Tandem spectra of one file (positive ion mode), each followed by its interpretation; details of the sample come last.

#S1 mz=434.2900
- Strong (above 10% of base peak): 434.2906 [precursor], 397.3123, 275.2007 [C18H27O2+ loss of C7H13NO3], 229.1950 [C17H25+], 173.1324 [C13H17+], 161.1326 [C12H17+], 160.0969 [C7H14NO3+], 159.1171 [C12H15+], 147.1169 [C11H15+], 145.1014 [C11H13+], 133.1012 [C10H13+], 130.0864 [C6H12NO2+], 121.1013, 112.0757 [C6H10NO+], 109.1013 [C8H13+], 107.0857 [C8H11+], 105.0701 [C8H9+], 95.0856 [C7H11+], 93.0699 [C7H9+], 84.0810 [C5H10N+], 81.0701 [C6H9+]
- Weak (below 10%): 197.1331 [C15H17+], 157.1012 [C12H13+], 125.0963 [C8H13O+], 119.0854 [C9H11+], 101.0598 [C5H9O2+], 99.0805 [C6H11O+], 85.0649 [C5H9O+]
Interpretation: The ion is C25H40NO5+. Confidence 0.99. It comes off at 226 s.

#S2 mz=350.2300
- Strong (above 10% of base peak): 316.1988, 315.1956 [C20H27O3+ loss of H2O + NH3], 297.1849 [C20H25O2+ loss of 2 H2O + NH3], 270.1931, 269.1899 [C19H25O+ loss of CH7NO3], 251.1795 [C19H23+ loss of CH9NO4], 195.1169
- Weak (below 10%): 333.2427, 315.2308, 279.1743, 252.1828, 213.1275, 209.1325, 189.1274, 175.1118 [C12H15O+ loss of C8H17NO3], 157.1012, 147.1169, 109.1013, 107.0856, 95.0856 [C7H11+], 81.0701
Interpretation: Ion C20H32NO4+, likely [M+NH4]+ of C20H28O4; structure open. Confidence 0.98. It comes off at 228 s.

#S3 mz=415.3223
- Strong (above 10% of base peak): 415.3248 [precursor], 398.3169, 397.3118 [C27H41O2+ loss of H2O], 379.3009, 251.1803, 213.1645 [C16H21+], 199.1487 [C15H19+], 185.1330 [C14H17+], 173.1327 [C13H17+], 161.1332 [C12H17+], 159.1171 [C12H15+], 157.1008 [C12H13+], 149.1328 [C11H17+], 147.1168 [C11H15+], 145.1013 [C11H13+], 135.1170 [C10H15+], 133.1013 [C10H13+], 127.1118, 121.1013, 119.0857 [C9H11+], 109.1012 [C8H13+], 107.0856 [C8H11+], 105.0701 [C8H9+], 95.0856 [C7H11+], 93.0699 [C7H9+], 83.0857, 81.0701 [C6H9+], 69.0704 [C5H9+]
Interpretation: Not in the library, but it fragments like zymosterone (CC(C)=CCCC(C)C1CCC2C3=C(CCC21C)C1(C)CCC(=O)CC1CC3) offset by +31.9898 = +O2. 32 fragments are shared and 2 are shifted. Ion C27H43O3+, neutral C27H42O3. Probably two more oxygens; the site is not known. The scaffold is a hypothesis. It comes off at 228 s.

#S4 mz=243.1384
- Strong (above 10% of base peak): 243.1380 [precursor], 226.1812, 225.1278 [C16H17O+ loss of H2O], 215.1433 [C15H19O+ loss of CO], 200.1147, 199.1119 [C14H15O+ loss of C2H4O], 197.1325 [C15H17+ loss of CH2O2], 186.1040 [C13H14O+•], 133.0647 [C9H9O+ loss of C7H10O], 121.0649 [C8H9O+ loss of C8H10O], 113.9637, 107.0856 [C8H11+ loss of C8H8O2], 95.0858 [C7H11+ loss of C9H8O2], 93.0701 [C7H9+ loss of C9H10O2], 81.0702 [C6H9+ loss of C10H10O2]
- Weak (below 10%): 226.2167, 223.1176, 173.1326 [C13H17+ loss of C3H2O2], 149.0598 [C9H9O2+ loss of C7H10], 131.9744, 121.1010, 119.0855 [C9H11+ loss of C7H8O2], 109.1012 [C8H13+ loss of C8H6O2], 105.0700 [C8H9+ loss of C8H10O2], 83.0857 [C6H11+ loss of C10H8O2], 69.0702 [C5H9+ loss of C11H10O2], 57.0705 [C4H9+ loss of C12H10O2], 56.9654
Interpretation: The ion is C16H19O2+. Confidence 0.96. It comes off at 231 s.

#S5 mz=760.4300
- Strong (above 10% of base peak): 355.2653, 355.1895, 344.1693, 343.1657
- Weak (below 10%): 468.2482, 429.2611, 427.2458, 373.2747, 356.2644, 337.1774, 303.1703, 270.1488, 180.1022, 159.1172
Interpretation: No confident match or formula. It comes off at 233 s.

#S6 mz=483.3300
- Strong (above 10% of base peak): 431.3155, 430.3018, 429.2999 [C27H41O4+ loss of 3 H2O], 428.2975, 413.3055, 412.2916, 411.2896 [C27H39O3+ loss of H8O4], 395.2941, 393.2787 [C27H37O2+ loss of H10O5], 337.2520 [C24H33O+ loss of C3H14O6], 253.1952 [C19H25+], 211.1478 [C16H19+], 173.1326 [C13H17+], 161.1326 [C12H17+], 159.1170 [C12H15+], 157.1012 [C12H13+], 147.1171 [C11H15+], 145.1014 [C11H13+], 135.1168 [C10H15+], 133.1012 [C10H13+], 121.1013, 119.0858 [C9H11+], 109.1013 [C8H13+], 107.0855 [C8H11+], 95.0856 [C7H11+], 93.0699 [C7H9+], 81.0701 [C6H9+], 75.0266
Interpretation: Ion C27H47O7+, likely [M+H]+ of C27H46O7; structure open. Class: Steroids and steroid derivatives. Confidence 0.95. It comes off at 235 s.

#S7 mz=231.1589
- Strong (above 10% of base peak): 231.1590 [precursor], 177.1275 [C12H17O+ loss of 3 H2O], 167.1432 [C11H19O+ loss of CH2O2 + H2O], 159.1170 [C12H15+ loss of H8O4], 150.1360, 149.1326 [C11H17+ loss of CH6O4], 121.1012, 111.0805 [C7H11O+ loss of C5H12O3], 107.0856 [C8H11+ loss of C4H12O4], 97.0649 [C6H9O+ loss of C6H14O3], 95.0856 [C7H11+ loss of C5H12O4], 93.0700 [C7H9+ loss of C5H14O4], 83.0857 [C6H11+ loss of C6H12O4], 81.0701 [C6H9+ loss of C6H14O4], 69.0703 [C5H9+ loss of C7H14O4], 67.0546 [C5H7+ loss of C7H16O4]
- Weak (below 10%): 213.1483 [C12H21O3+ loss of H2O], 195.1380 [C12H19O2+ loss of 2 H2O], 168.1465, 135.1168 [C10H15+ loss of C2H8O4], 125.0963 [C8H13O+ loss of C4H10O3], 115.0755 [C6H11O2+ loss of C6H12O2], 109.1012 [C8H13+ loss of C4H10O4], 97.1013 [C7H13+ loss of C5H10O4], 71.0859 [C5H11+ loss of C7H12O4], 71.0495 [C4H7O+ loss of C8H16O3], 57.0704 [C4H9+ loss of C8H14O4], 55.0548 [C4H7+ loss of C8H16O4]
Interpretation: Ion C12H23O4+, likely [M+H]+ of C12H22O4; structure open. Class: Fatty Acyls. Confidence 0.98. It comes off at 237 s.
Structure candidates for C12H22O4 [M+H]+, most likely first: Dodecanedioic acid, O=C(O)CCCCCCCCCCC(=O)O 40%; not listed 60%

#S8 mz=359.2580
- Strong (above 10% of base peak): 359.2577 [precursor], 342.2516, 341.2480 [C23H33O2+ loss of H2O], 323.2368 [C23H31O+ loss of 2 H2O], 281.2259 [C21H29+ loss of C2H6O3], 213.1637 [C16H21+ loss of C7H14O3], 213.1281 [C15H17O+ loss of C8H18O2], 199.1481 [C15H19+ loss of C8H16O3], 171.1168 [C13H15+ loss of C10H20O3], 159.1171 [C12H15+]
- Weak (below 10%): 305.2267 [C23H29+ loss of 3 H2O], 279.2105 [C21H27+ loss of C2H8O3], 231.1381 [C15H19O2+ loss of C8H16O], 185.1327 [C14H17+ loss of C9H18O3], 173.1325 [C13H17+ loss of C10H18O3], 161.1325 [C12H17+ loss of C11H18O3], 147.1168 [C11H15+], 145.1014 [C11H13+], 133.1013 [C10H13+], 121.1014, 119.0856 [C9H11+], 109.1012 [C8H13+], 107.0857 [C8H11+], 105.0699 [C8H9+], 95.0856 [C7H11+], 93.0700 [C7H9+], 83.0859 [C6H11+], 81.0701 [C6H9+]
Interpretation: The ion is C23H35O3+. Class: Steroids and steroid derivatives. Confidence 1.00. It comes off at 238 s.

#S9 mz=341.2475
- Strong (above 10% of base peak): 341.2470 [precursor], 323.2370 [C23H31O+ loss of H2O], 323.1609, 300.1949, 299.1624, 281.2255 [C21H29+ loss of C2H4O2], 213.1639 [C16H21+ loss of C7H12O2], 199.1480 [C15H19+ loss of C8H14O2], 185.1325 [C14H17+ loss of C9H16O2], 173.1323 [C13H17+ loss of C10H16O2], 171.1171 [C13H15+ loss of C10H18O2], 161.1324 [C12H17+ loss of C11H16O2], 159.1170 [C12H15+ loss of C11H18O2], 147.1170 [C11H15+ loss of C12H18O2], 145.1012 [C11H13+ loss of C12H20O2], 133.1010 [C10H13+], 131.0856 [C10H11+], 121.1013, 119.0856 [C9H11+], 109.1014 [C8H13+], 107.0857 [C8H11+], 105.0698 [C8H9+], 95.0856 [C7H11+], 93.0699 [C7H9+], 85.0649 [C5H9O+], 81.0702 [C6H9+]
- Weak (below 10%): 283.1324, 180.1017
Interpretation: The ion is C23H33O2+. Confidence 0.95. It comes off at 239 s.

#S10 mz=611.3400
- Strong (above 10% of base peak): 487.2615, 486.2593 [C26H36N3O6+ loss of C7H11NO], 469.2527, 468.2492 [C26H34N3O5+ loss of C7H13NO2], 361.1761 [C19H25N2O5+], 344.1691, 343.1656 [C19H23N2O4+], 301.1548 [C17H21N2O3+], 180.1020 [C10H14NO2+], 166.0861 [C9H12NO2+], 162.0761 [C6H12NO4+], 150.0911 [C9H12NO+], 126.0915 [C7H12NO+], 83.0857 [C6H11+]
- Weak (below 10%): 611.3416 [precursor], 408.2291 [C24H30N3O3+], 362.1790, 355.0697, 303.1692 [C17H23N2O3+], 299.0611, 283.1433 [C17H19N2O2+], 239.0967, 194.0811 [C10H12NO3+], 181.1054, 168.1020 [C9H14NO2+], 91.0577, 89.0597, 55.0548 [C4H7+]
Interpretation: Ion C33H47N4O7+, likely [M+H]+ of C33H46N4O7; structure open. Class: Tetrapyrroles and derivatives. Confidence 0.95. It comes off at 247 s.

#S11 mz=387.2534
- Strong (above 10% of base peak): 387.2533 [precursor], 370.2459, 369.2427 [C24H33O3+ loss of H2O], 175.1118 [C12H15O+]
- Weak (below 10%): 351.2322 [C24H31O2+ loss of 2 H2O], 333.2214 [C24H29O+ loss of 3 H2O], 327.1959 [C21H27O3+ loss of C3H8O], 315.1943 [C20H27O3+ loss of C4H8O], 227.1431 [C16H19O+ loss of C8H16O3], 187.1118 [C13H15O+], 181.1214 [C11H17O2+], 173.0961 [C12H13O+], 157.1012 [C12H13+], 145.1012 [C11H13+], 121.1011, 121.0647 [C8H9O+], 95.0855 [C7H11+], 81.0701
Interpretation: Level 3: related to the [M+H-2H2O]+ ion of Cygnocholic acid, CC(CCC(=O)O)C1CC(O)C2C3C(O)CC4CC(O)CCC4(C)C3CCC12C, with +O -H2 (+13.9793 Da). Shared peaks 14, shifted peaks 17. That gives C24H35O4+. The link is tentative. It comes off at 250 s.

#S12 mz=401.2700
- Strong (above 10% of base peak): 384.2625, 383.2951, 383.2536, 365.2470 [C25H33O2+ loss of 2 H2O], 255.2105 [C19H27+ loss of C6H10O4], 213.1640 [C16H21+ loss of C9H16O4], 199.1483 [C15H19+], 173.1328 [C13H17+], 161.1330 [C12H17+], 159.1171 [C12H15+], 149.1327 [C11H17+], 147.1171 [C11H15+], 145.1013 [C11H13+], 135.1172 [C10H15+], 133.1015 [C10H13+], 131.0856 [C10H11+], 121.1013, 119.0857 [C9H11+], 109.1013 [C8H13+], 107.0856 [C8H11+], 105.0699 [C8H9+], 99.0806, 95.0855 [C7H11+], 93.0700 [C7H9+], 85.0650, 83.0858 [C6H11+], 81.0702 [C6H9+], 69.0702
Interpretation: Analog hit: Bufalin | CC12CCC(O)CC1CCC1C2CCC2(C)C(c3ccc(=O)oc3)CCC12O | [M+H]+ | delta +14.0157 | +CH2. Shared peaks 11, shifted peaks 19. Formula C25H36O4, [M+H]+. The link is tentative. It comes off at 252 s.

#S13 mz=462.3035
- Strong (above 10% of base peak): 462.3007 [precursor], 444.2933 [C27H42NO2S+ loss of H2O], 426.2773, 335.2379 [C24H31O+ loss of C3H13NO2S], 317.2266 [C24H29+ loss of C3H15NO3S], 209.1337 [C16H17+], 199.1478 [C15H19+], 173.1328 [C13H17+], 161.1328 [C12H17+], 159.1172 [C12H15+], 151.0759 [C9H11O2+], 149.0961 [C10H13O+], 147.1169 [C11H15+], 145.1012 [C11H13+], 135.1169 [C10H15+], 133.1011 [C10H13+], 131.0854 [C10H11+], 121.1010, 119.0855 [C9H11+], 109.1013 [C8H13+], 107.0855 [C8H11+], 95.0856 [C7H11+], 93.0700 [C7H9+], 92.0529 [C3H10NS+], 90.0552 [C3H8NO2+], 81.0701 [C6H9+], 75.0266 [C3H7S+], 69.0703 [C5H9+]
Interpretation: The ion is C27H44NO3S+. Another ion of the same compound would help confirm this. Confidence 0.91. It comes off at 252 s.

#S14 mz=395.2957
- Strong (above 10% of base peak): 395.2954 [precursor], 313.2144 [C21H29O2+ loss of C6H10], 269.1892 [C19H25O+ loss of C8H14O], 255.2109 [C19H27+ loss of C8H12O2], 253.1954 [C19H25+ loss of C8H14O2], 211.1485 [C16H19+ loss of C11H20O2], 209.1333 [C16H17+ loss of C11H22O2], 199.1481 [C15H19+ loss of C12H20O2], 197.1326 [C15H17+ loss of C12H22O2], 173.1321 [C13H17+], 161.1327 [C12H17+], 159.1171 [C12H15+], 157.1015 [C12H13+], 155.0856 [C12H11+], 145.1015 [C11H13+], 143.0860 [C11H11+], 135.1165 [C10H15+], 133.1011 [C10H13+], 131.0856 [C10H11+], 129.0702 [C10H9+], 121.1011, 109.1012 [C8H13+], 107.0856 [C8H11+], 95.0856 [C7H11+], 93.0699 [C7H9+], 83.0857 [C6H11+], 81.0701 [C6H9+], 69.0703 [C5H9+]
Interpretation: The ion is C27H39O2+. Class: Steroids and steroid derivatives. Confidence 0.99. It comes off at 253 s.

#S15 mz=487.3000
- Strong (above 10% of base peak): 487.2995 [precursor], 469.2825, 465.2548, 447.2368, 165.0917 [C10H13O2+], 159.1167 [C12H15+], 157.1008 [C12H13+], 149.0961 [C10H13O+], 147.1170 [C11H15+], 145.1009 [C11H13+], 135.1163 [C10H15+], 135.0797 [C9H11O+], 133.1013 [C10H13+], 123.1172 [C9H15+], 123.0805 [C8H11O+], 121.1012, 119.0858 [C9H11+], 109.1012 [C8H13+], 107.0857 [C8H11+], 105.0699 [C8H9+], 95.0858 [C7H11+], 93.0698 [C7H9+], 81.0701 [C6H9+], 69.0700 [C5H9+]
- Weak (below 10%): 173.1319 [C13H17+], 171.1166 [C13H15+], 161.1322 [C12H17+], 151.1113 [C10H15O+]
Interpretation: Ion C27H44NaO6+, likely [M+Na]+ of C27H44O6; structure open. Confidence 0.93. It comes off at 258 s.
Structure candidates for C27H44O6 [M+Na]+, most likely first: CC(C)(O)CCC(O)C(C)(O)C1CCC2C3=CC(=O)C4CC(O)C(O)CC4(C)C3CCC21C 5%; Ecdysone, CC(C(O)CCC(C)(C)O)C1CCC2(O)C3=CC(=O)C4CC(O)C(O)CC4(C)C3CCC12C 4%; Ponasterone A, CC(C)CCC(O)C(C)(O)C1CCC2(O)C3=CC(=O)C4CC(O)C(O)CC4(C)C3CCC12C 3%; 2-Deoxy-20-hydroxyecdysone, CC(C)(O)CCC(O)C(C)(O)C1CCC2(O)C3=CC(=O)C4CC(O)CCC4(C)C3CCC12C 3%; not listed 85%

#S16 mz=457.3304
- Strong (above 10% of base peak): 457.3282 [precursor], 440.2993, 439.3213 [C29H43O3+ loss of H2O], 189.1281 [C13H17O+], 175.1483 [C13H19+], 173.1326 [C13H17+], 165.0907 [C10H13O2+], 161.1325 [C12H17+], 159.1171 [C12H15+], 154.0864, 149.1325 [C11H17+], 149.0962 [C10H13O+], 147.1169 [C11H15+], 145.1013 [C11H13+], 135.1171 [C10H15+], 133.1013 [C10H13+], 123.1170 [C9H15+], 121.1012, 119.0858 [C9H11+], 109.1013 [C8H13+], 107.0855 [C8H11+], 105.0699 [C8H9+], 95.0856 [C7H11+], 93.0700 [C7H9+], 85.0649 [C5H9O+], 81.0701 [C6H9+], 69.0704 [C5H9+], 67.0547 [C5H7+]
Interpretation: The ion is C29H45O4+. Another ion of the same compound would help confirm this. Confidence 0.94. It comes off at 259 s.

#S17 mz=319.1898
- Strong (above 10% of base peak): 301.1797 [C19H25O3+ loss of H2O], 283.1689 [C19H23O2+ loss of 2 H2O], 273.2212, 203.1066 [C13H15O2+ loss of C6H12O2], 193.1223 [C12H17O2+ loss of C7H10O2], 177.0911 [C11H13O2+ loss of C8H14O2], 166.0943, 165.0911 [C10H13O2+ loss of C9H14O2], 149.0962 [C10H13O+ loss of C9H14O3]
- Weak (below 10%): 319.1901 [precursor], 302.1830, 284.1726, 274.2245, 255.2106, 255.1744 [C18H23O+ loss of CH2O2 + H2O], 205.1225 [C13H17O2+ loss of C6H10O2], 191.1066 [C12H15O2+ loss of C7H12O2], 189.0909 [C12H13O2+ loss of C7H14O2], 147.1168 [C11H15+ loss of C8H12O4], 133.1012 [C10H13+ loss of C9H14O4], 125.0961 [C8H13O+ loss of C11H14O3], 121.1012, 109.1012 [C8H13+], 107.0856 [C8H11+], 97.1012 [C7H13+], 95.0856 [C7H11+], 93.0699 [C7H9+], 81.0701 [C6H9+]
Interpretation: The ion is C19H27O4+. Confidence 1.00. It comes off at 259 s.

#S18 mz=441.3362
- Strong (above 10% of base peak): 423.3278 [C29H43O2+ loss of H2O], 253.1953 [C19H25+ loss of C10H20O3], 197.1323 [C15H17+], 189.1275 [C13H17O+], 175.1481 [C13H19+], 173.1326 [C13H17+], 161.1322 [C12H17+], 159.1174 [C12H15+], 149.1324 [C11H17+], 149.0962 [C10H13O+], 147.1170 [C11H15+], 145.1014 [C11H13+], 135.1166 [C10H15+], 135.0805 [C9H11O+], 133.1010 [C10H13+], 131.0855 [C10H11+], 123.1165 [C9H15+], 121.1010, 119.0860 [C9H11+], 109.1013 [C8H13+], 107.0854 [C8H11+], 105.0698 [C8H9+], 95.0855 [C7H11+], 93.0699 [C7H9+], 83.0857 [C6H11+], 81.0701 [C6H9+], 69.0703 [C5H9+], 67.0547 [C5H7+]
Interpretation: The ion is C29H45O3+. Confidence 1.00. It comes off at 260 s.

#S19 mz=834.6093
- Strong (above 10% of base peak): 426.3218 [C24H44NO5+], 374.2773, 373.2741 [C24H37O3+], 356.2670, 355.2637 [C24H35O2+]
- Weak (below 10%): 427.3257, 391.2856, 337.2520 [C24H33O+], 319.2419 [C24H31+], 245.1533 [C16H21O2+], 213.1637
Interpretation: The ion is C48H84NO10+. Class: Steroids and steroid derivatives. Confidence 0.97. It comes off at 260 s.

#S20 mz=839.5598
- Strong (above 10% of base peak): 465.2553, 447.2422, 432.2795, 431.2779
- Weak (below 10%): 466.2556, 429.2091, 411.2863, 411.1960, 357.2800 [C24H37O2+], 355.2643, 180.1018, 135.1173, 109.1009, 81.0701 [C6H9+]
Interpretation: The ion is C48H80NaO10+. Class: Steroids and steroid derivatives. Confidence 1.00. It comes off at 261 s.

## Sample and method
Sample origin: Rattus norvegicus
MS platform: Q Exactive
Study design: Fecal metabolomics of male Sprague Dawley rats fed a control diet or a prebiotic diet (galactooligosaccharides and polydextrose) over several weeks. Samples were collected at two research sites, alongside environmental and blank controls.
Material: feces
Data set: ONR RatStudy
Repository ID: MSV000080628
